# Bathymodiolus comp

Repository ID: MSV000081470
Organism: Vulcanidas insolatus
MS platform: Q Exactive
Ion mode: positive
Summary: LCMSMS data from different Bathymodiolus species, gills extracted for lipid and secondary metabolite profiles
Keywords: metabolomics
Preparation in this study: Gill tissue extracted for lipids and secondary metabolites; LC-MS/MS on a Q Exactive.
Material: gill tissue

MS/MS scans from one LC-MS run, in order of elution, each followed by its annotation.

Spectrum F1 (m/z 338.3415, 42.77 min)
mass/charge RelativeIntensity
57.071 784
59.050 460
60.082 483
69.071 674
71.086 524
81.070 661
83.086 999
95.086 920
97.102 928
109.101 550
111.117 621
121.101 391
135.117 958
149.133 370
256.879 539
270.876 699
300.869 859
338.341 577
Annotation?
The ion is C22H44NO+. May be an in-source fragment.

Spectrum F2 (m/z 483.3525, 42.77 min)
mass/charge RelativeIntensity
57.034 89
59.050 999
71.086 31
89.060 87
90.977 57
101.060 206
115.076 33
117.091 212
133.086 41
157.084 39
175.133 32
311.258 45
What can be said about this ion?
Main product ions: 117.091 C6H13O2+, 101.060 C5H9O2+, 59.050 C3H7O+, 57.034 C3H5O+. [M+H]+ of C24H50O9: PPG (8), CC(O)COC(C)COC(C)COC(C)COC(C)COC(C)COC(C)COC(C)CO, or an isomer much like it.
Possible structures for C24H50O9 [M+H]+ (probability): PPG (8), CC(O)COC(C)COC(C)COC(C)COC(C)COC(C)COC(C)COC(C)CO 0.43 | other 0.57

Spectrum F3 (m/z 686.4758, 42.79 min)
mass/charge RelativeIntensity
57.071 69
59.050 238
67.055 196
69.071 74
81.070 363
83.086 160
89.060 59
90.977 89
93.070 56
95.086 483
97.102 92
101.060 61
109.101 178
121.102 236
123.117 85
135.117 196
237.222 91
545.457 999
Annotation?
Lipid: PE 32:3 (C37H68NO8P, [M+H]+).

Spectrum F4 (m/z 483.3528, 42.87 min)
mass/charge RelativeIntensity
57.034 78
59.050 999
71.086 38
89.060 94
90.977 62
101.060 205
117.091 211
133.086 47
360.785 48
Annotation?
[M+H]+ of C24H50O9: PPG (8), CC(O)COC(C)COC(C)COC(C)COC(C)COC(C)COC(C)COC(C)CO, or an isomer much like it. Class: Organooxygen compounds.
Possible structures for C24H50O9 [M+H]+ (probability): PPG (8), CC(O)COC(C)COC(C)COC(C)COC(C)COC(C)COC(C)COC(C)CO 0.43 | other 0.57

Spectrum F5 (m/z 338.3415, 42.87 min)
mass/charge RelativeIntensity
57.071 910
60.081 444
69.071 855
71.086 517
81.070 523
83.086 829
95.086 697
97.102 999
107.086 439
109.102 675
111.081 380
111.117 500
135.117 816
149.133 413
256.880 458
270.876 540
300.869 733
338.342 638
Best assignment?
The ion is C22H44NO+. May be an in-source fragment.

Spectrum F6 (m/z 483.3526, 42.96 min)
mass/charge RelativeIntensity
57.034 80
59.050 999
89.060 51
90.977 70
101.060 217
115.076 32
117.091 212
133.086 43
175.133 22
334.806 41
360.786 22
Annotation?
Main product ions: 117.091 C6H13O2+, 101.060 C5H9O2+, 59.050 C3H7O+, 57.034 C3H5O+. [M+H]+ of C24H50O9: PPG (8), CC(O)COC(C)COC(C)COC(C)COC(C)COC(C)COC(C)COC(C)CO, or an isomer much like it. Class: Organooxygen compounds.
Possible structures for C24H50O9 [M+H]+ (probability): PPG (8), CC(O)COC(C)COC(C)COC(C)COC(C)COC(C)COC(C)COC(C)CO 0.43 | other 0.57

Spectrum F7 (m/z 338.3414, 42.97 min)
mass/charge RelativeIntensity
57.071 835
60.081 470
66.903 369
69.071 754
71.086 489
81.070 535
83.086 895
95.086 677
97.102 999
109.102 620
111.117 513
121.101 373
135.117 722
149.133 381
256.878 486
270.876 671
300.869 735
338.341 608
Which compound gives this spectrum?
The ion is C22H44NO+. May be an in-source fragment.

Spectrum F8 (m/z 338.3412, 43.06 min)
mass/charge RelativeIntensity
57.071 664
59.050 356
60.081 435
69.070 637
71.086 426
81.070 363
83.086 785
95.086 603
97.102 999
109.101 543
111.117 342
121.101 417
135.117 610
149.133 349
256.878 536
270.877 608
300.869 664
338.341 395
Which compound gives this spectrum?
The ion is C22H44NO+. May be an in-source fragment.

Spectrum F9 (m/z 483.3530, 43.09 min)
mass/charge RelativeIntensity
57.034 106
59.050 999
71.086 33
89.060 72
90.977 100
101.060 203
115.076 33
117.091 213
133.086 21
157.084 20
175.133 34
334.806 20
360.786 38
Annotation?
[M+H]+ of C24H50O9: PPG (8), CC(O)COC(C)COC(C)COC(C)COC(C)COC(C)COC(C)COC(C)CO, or an isomer much like it.
Possible structures for C24H50O9 [M+H]+ (probability): PPG (8), CC(O)COC(C)COC(C)COC(C)COC(C)COC(C)COC(C)COC(C)CO 0.43 | other 0.57

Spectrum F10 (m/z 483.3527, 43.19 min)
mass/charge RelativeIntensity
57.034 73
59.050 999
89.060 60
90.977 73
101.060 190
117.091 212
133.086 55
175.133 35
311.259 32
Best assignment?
[M+H]+ of C24H50O9: PPG (8), CC(O)COC(C)COC(C)COC(C)COC(C)COC(C)COC(C)COC(C)CO, or an isomer much like it.
Possible structures for C24H50O9 [M+H]+ (probability): PPG (8), CC(O)COC(C)COC(C)COC(C)COC(C)COC(C)COC(C)COC(C)CO 0.43 | other 0.57

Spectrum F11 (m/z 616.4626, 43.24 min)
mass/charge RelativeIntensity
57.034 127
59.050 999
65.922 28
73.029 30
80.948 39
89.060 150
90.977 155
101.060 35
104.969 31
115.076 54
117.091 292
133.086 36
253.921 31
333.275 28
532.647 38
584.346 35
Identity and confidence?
[M+NH4]+ of C30H62O11: PPG (10), CC(O)COC(C)COC(C)COC(C)COC(C)COC(C)COC(C)COC(C)COC(C)COC(C)CO, or an isomer much like it.
Possible structures for C30H62O11 [M+NH4]+ (probability): PPG (10), CC(O)COC(C)COC(C)COC(C)COC(C)COC(C)COC(C)COC(C)COC(C)COC(C)CO 0.29 | other 0.71

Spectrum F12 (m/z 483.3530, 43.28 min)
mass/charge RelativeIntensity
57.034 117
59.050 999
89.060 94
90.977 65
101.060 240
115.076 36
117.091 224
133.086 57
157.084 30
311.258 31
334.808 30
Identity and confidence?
[M+H]+ of C24H50O9: PPG (8), CC(O)COC(C)COC(C)COC(C)COC(C)COC(C)COC(C)COC(C)CO, or an isomer much like it.
Possible structures for C24H50O9 [M+H]+ (probability): PPG (8), CC(O)COC(C)COC(C)COC(C)COC(C)COC(C)COC(C)COC(C)CO 0.43 | other 0.57

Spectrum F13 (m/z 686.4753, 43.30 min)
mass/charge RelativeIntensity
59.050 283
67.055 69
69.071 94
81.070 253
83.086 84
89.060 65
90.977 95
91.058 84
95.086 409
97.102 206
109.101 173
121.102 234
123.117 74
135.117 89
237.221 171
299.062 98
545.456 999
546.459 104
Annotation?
Level 3: PE 32:3 | C37H68NO8P | [M+H]+.

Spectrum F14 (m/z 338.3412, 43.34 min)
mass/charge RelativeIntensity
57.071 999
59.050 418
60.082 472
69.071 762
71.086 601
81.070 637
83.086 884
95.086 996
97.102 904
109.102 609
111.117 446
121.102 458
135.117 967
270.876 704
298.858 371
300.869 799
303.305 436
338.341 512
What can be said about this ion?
The ion is C22H44NO+. May be an in-source fragment.

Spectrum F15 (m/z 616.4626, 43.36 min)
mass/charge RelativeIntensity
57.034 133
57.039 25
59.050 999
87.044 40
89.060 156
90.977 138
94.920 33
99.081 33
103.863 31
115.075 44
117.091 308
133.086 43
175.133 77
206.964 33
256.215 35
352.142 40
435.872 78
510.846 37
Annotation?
Peaks explained: 117.091 C6H13O2+, 89.060 C4H9O2+, 59.050 C3H7O+. [M+NH4]+ of C30H62O11: PPG (10), CC(O)COC(C)COC(C)COC(C)COC(C)COC(C)COC(C)COC(C)COC(C)COC(C)CO, or an isomer much like it. Class: Organooxygen compounds.
Possible structures for C30H62O11 [M+NH4]+ (probability): PPG (10), CC(O)COC(C)COC(C)COC(C)COC(C)COC(C)COC(C)COC(C)COC(C)COC(C)CO 0.39 | CC(O)COC(C)COC(C)COC(C)COC(C)COCC(C)OCC(C)OCC(C)OCC(C)OCC(C)O 0.06 | other 0.55

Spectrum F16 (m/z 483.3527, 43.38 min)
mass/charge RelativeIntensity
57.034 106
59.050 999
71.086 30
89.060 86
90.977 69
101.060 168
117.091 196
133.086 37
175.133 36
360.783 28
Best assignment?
[M+H]+ of C24H50O9: PPG (8), CC(O)COC(C)COC(C)COC(C)COC(C)COC(C)COC(C)COC(C)CO, or an isomer much like it. Class: Organooxygen compounds.
Possible structures for C24H50O9 [M+H]+ (probability): PPG (8), CC(O)COC(C)COC(C)COC(C)COC(C)COC(C)COC(C)COC(C)CO 0.43 | other 0.57

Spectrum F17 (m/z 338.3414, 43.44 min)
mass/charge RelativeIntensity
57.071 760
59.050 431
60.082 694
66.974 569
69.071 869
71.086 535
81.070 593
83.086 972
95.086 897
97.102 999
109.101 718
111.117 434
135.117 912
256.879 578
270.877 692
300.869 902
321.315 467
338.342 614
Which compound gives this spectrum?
The ion is C22H44NO+. May be an in-source fragment.

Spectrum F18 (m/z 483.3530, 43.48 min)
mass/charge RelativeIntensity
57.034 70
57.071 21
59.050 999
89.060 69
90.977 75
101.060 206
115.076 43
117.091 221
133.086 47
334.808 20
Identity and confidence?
[M+H]+ of C24H50O9: PPG (8), CC(O)COC(C)COC(C)COC(C)COC(C)COC(C)COC(C)COC(C)CO, or an isomer much like it.
Possible structures for C24H50O9 [M+H]+ (probability): PPG (8), CC(O)COC(C)COC(C)COC(C)COC(C)COC(C)COC(C)COC(C)CO 0.44 | other 0.56

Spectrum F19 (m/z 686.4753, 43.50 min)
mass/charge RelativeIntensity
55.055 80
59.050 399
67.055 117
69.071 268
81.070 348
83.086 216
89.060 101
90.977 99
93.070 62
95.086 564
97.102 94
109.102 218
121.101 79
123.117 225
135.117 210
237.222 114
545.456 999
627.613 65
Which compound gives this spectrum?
Peaks explained: 123.117 C9H15+, 109.102 C8H13+, 95.086 C7H11+, 81.070 C6H9+, 69.071 C5H9+, 59.050 C3H7O+. Lipid: PE 32:3 (C37H68NO8P, [M+H]+). Only the total of carbons and double bonds is known.

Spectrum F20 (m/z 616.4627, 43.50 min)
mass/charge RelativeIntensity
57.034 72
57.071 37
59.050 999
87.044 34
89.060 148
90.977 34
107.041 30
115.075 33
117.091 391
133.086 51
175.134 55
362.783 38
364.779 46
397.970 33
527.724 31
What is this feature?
[M+NH4]+ of C30H62O11: PPG (10), CC(O)COC(C)COC(C)COC(C)COC(C)COC(C)COC(C)COC(C)COC(C)COC(C)CO, or an isomer much like it.
Possible structures for C30H62O11 [M+NH4]+ (probability): PPG (10), CC(O)COC(C)COC(C)COC(C)COC(C)COC(C)COC(C)COC(C)COC(C)COC(C)CO 0.40 | CC(O)COC(C)COC(C)COC(C)COC(C)COCC(C)OCC(C)OCC(C)OCC(C)OCC(C)O 0.06 | other 0.54

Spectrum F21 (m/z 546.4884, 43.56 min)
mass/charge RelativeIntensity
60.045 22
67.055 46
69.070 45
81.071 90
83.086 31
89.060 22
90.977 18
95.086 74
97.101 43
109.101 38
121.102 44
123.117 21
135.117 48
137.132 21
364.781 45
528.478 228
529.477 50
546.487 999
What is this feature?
Best ion formula, uncertain: C35H64NO3+.

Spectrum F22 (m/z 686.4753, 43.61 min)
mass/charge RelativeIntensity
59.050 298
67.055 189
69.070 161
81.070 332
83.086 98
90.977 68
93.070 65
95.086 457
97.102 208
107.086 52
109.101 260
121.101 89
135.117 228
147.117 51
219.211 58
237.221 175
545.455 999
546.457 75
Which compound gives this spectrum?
Main product ions: 135.117 C10H15+, 109.101 C8H13+, 97.102 C7H13+, 95.086 C7H11+, 81.070 C6H9+, 59.050 C3H7O+. Lipid: PE 32:3 (C37H68NO8P, [M+H]+). Only the total of carbons and double bonds is known.

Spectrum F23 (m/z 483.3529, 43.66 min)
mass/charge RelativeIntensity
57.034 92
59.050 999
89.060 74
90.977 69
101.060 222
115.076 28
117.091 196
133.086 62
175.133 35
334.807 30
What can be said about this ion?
Main product ions: 133.086 C6H13O3+, 117.091 C6H13O2+, 101.060 C5H9O2+, 89.060 C4H9O2+, 59.050 C3H7O+, 57.034 C3H5O+. [M+H]+ of C24H50O9: PPG (8), CC(O)COC(C)COC(C)COC(C)COC(C)COC(C)COC(C)COC(C)CO, or an isomer much like it.
Possible structures for C24H50O9 [M+H]+ (probability): PPG (8), CC(O)COC(C)COC(C)COC(C)COC(C)COC(C)COC(C)COC(C)CO 0.44 | other 0.56

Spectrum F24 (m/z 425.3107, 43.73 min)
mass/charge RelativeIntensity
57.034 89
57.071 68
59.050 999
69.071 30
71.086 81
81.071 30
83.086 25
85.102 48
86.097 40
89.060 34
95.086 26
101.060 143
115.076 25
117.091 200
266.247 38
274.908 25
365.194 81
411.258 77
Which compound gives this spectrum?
[M+H]+ of C21H44O8: PPG (7), CC(O)COC(C)COC(C)COC(C)COC(C)COC(C)COC(C)CO, or an isomer much like it. Class: Organooxygen compounds.
Possible structures for C21H44O8 [M+H]+ (probability): PPG (7), CC(O)COC(C)COC(C)COC(C)COC(C)COC(C)COC(C)CO 0.47 | other 0.53

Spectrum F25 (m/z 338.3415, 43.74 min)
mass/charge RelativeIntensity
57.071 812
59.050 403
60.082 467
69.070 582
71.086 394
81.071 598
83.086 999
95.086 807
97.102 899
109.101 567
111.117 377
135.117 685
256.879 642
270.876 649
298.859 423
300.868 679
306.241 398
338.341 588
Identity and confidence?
The ion is C22H44NO+. Class: Fatty Acyls. May be an in-source fragment.

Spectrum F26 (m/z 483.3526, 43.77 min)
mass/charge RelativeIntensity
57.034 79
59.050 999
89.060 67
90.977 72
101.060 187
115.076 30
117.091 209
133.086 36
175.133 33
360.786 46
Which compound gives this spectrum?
[M+H]+ of C24H50O9: PPG (8), CC(O)COC(C)COC(C)COC(C)COC(C)COC(C)COC(C)COC(C)CO, or an isomer much like it. Class: Organooxygen compounds.
Possible structures for C24H50O9 [M+H]+ (probability): PPG (8), CC(O)COC(C)COC(C)COC(C)COC(C)COC(C)COC(C)COC(C)CO 0.44 | other 0.56

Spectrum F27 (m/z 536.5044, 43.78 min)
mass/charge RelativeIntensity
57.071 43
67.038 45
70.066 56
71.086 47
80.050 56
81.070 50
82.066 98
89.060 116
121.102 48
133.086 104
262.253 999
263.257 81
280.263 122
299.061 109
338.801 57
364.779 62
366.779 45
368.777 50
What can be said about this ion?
C34H66NO3+; most likely C34H65NO3 as [M+H]+. No structure assigned.

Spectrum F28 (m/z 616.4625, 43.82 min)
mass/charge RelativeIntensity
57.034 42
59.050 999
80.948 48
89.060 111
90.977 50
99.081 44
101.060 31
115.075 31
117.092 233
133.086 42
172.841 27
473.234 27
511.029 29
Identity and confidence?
Fragment formulas: 117.092 C6H13O2+, 59.050 C3H7O+. [M+NH4]+ of C30H62O11: PPG (10), CC(O)COC(C)COC(C)COC(C)COC(C)COC(C)COC(C)COC(C)COC(C)COC(C)CO, or an isomer much like it.
Possible structures for C30H62O11 [M+NH4]+ (probability): PPG (10), CC(O)COC(C)COC(C)COC(C)COC(C)COC(C)COC(C)COC(C)COC(C)COC(C)CO 0.29 | other 0.71

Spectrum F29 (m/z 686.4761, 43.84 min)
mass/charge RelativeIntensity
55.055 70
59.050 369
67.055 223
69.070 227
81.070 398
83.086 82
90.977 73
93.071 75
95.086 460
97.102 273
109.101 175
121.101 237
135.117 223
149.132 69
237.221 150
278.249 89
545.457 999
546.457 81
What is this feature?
Fragments: 545.457 C35H61O4+, 95.086 C7H11+, 81.070 C6H9+. [M+H]+ of PE 32:3, C37H68NO8P (rule-based lipid annotation). Only the total of carbons and double bonds is known.
